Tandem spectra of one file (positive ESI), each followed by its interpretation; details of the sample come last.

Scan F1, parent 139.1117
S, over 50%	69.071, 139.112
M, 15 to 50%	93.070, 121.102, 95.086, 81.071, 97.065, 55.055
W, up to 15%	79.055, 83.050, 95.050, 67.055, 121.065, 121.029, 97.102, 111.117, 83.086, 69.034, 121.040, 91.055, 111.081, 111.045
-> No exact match. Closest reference: a known compound, CC(C)(O)C1CC=C(CCO)C(O)C1 ([M+H-2H2O]+ 165.1274), shifted by -26.0157 (-C2H2). That gives C9H15O+. Treat the relationship as a lead only. Eluted at 11.3 min.
Fragment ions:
- 55.055 = C4H7+ loss of C5H8O
- 67.055 = C5H7+ loss of C4H8O
- 69.034 = C4H5O+ loss of C5H10
- 69.071 = C5H9+ loss of C4H6O
- 79.055 = C6H7+ loss of C3H8O
- 81.071 = C6H9+ loss of C3H6O
- 83.050 = C5H7O+ loss of C4H8
- 83.086 = C6H11+ loss of C3H4O
- 91.055 = C7H7+ loss of C2H8O
- 93.070 = C7H9+ loss of C2H6O
- 95.050 = C6H7O+ loss of C3H8
- 95.086 = C7H11+ loss of C2H4O
- 97.065 = C6H9O+ loss of C3H6
- 97.102 = C7H13+ loss of C2H2O
- 111.081 = C7H11O+ loss of C2H4
- 111.117 = C8H15+ loss of CO
- 121.102 = C9H13+ loss of H2O
- 139.112 = C9H15O+ precursor

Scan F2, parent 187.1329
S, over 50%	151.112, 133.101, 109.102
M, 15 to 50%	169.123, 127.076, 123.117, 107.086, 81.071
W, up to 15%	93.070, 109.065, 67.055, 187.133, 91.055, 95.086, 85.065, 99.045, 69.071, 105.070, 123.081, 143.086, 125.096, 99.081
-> Level 3: related to the [M+H]+ ion of 3-hydroxylauric acid, CCCCCCCCCC(O)CC(=O)O, with -C2H6 (-30.0470 Da). Formula C10H18O3, [M+H]+. The scaffold is a hypothesis. Eluted at 11.4 min.
Fragment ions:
- 67.055 = C5H7+
- 69.071 = C5H9+
- 81.071 = C6H9+
- 85.065 = C5H9O+
- 91.055 = C7H7+ loss of C3H12O3
- 93.070 = C7H9+ loss of C3H10O3
- 95.086 = C7H11+ loss of C3H8O3
- 99.045 = C5H7O2+ loss of C5H12O
- 99.081 = C6H11O+ loss of C4H8O2
- 105.070 = C8H9+ loss of C2H10O3
- 107.086 = C8H11+ loss of C2H8O3
- 109.065 = C7H9O+ loss of C3H10O2
- 109.102 = C8H13+ loss of C2H6O3
- 123.117 = C9H15+ loss of CH2O2 + H2O
- 125.096 = C8H13O+ loss of C2H6O2
- 127.076 = C7H11O2+ loss of C3H8O
- 133.101 = C10H13+ loss of 3 H2O
- 151.112 = C10H15O+ loss of 2 H2O
- 169.123 = C10H17O2+ loss of H2O
- 187.133 = C10H19O3+ precursor

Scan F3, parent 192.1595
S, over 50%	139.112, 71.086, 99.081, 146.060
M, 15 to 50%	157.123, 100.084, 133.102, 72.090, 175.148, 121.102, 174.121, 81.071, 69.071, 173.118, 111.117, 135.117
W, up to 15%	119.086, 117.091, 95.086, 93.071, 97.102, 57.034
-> C9H22NO3+; most likely C9H18O3 as [M+NH4]+. No structure assigned. Eluted at 11.4 min.
Fragment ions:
- 57.034 = C3H5O+
- 69.071 = C5H9+
- 71.086 = C5H11+
- 81.071 = C6H9+
- 93.071 = C7H9+ loss of C2H13NO3
- 95.086 = C7H11+ loss of C2H11NO3
- 97.102 = C7H13+ loss of C2H9NO3
- 99.081 = C6H11O+ loss of C3H11NO2
- 111.117 = C8H15+ loss of CH7NO3
- 117.091 = C6H13O2+ loss of C3H9NO
- 121.102 = C9H13+ loss of H9NO3
- 139.112 = C9H15O+ loss of 2 H2O + NH3
- 157.123 = C9H17O2+ loss of H2O + NH3

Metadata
Sample origin: Mus musculus
MS platform: Q-Exactive
Preparation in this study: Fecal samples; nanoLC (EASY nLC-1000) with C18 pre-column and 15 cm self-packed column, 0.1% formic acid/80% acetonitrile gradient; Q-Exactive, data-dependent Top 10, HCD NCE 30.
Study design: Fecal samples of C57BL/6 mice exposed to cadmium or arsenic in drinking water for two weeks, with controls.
Material: feces
Time: 2 weeks exposure
Medium: drinking water
Strain: C57BL/6
Method: nanoLC Q-Exactive positive DDA
Study: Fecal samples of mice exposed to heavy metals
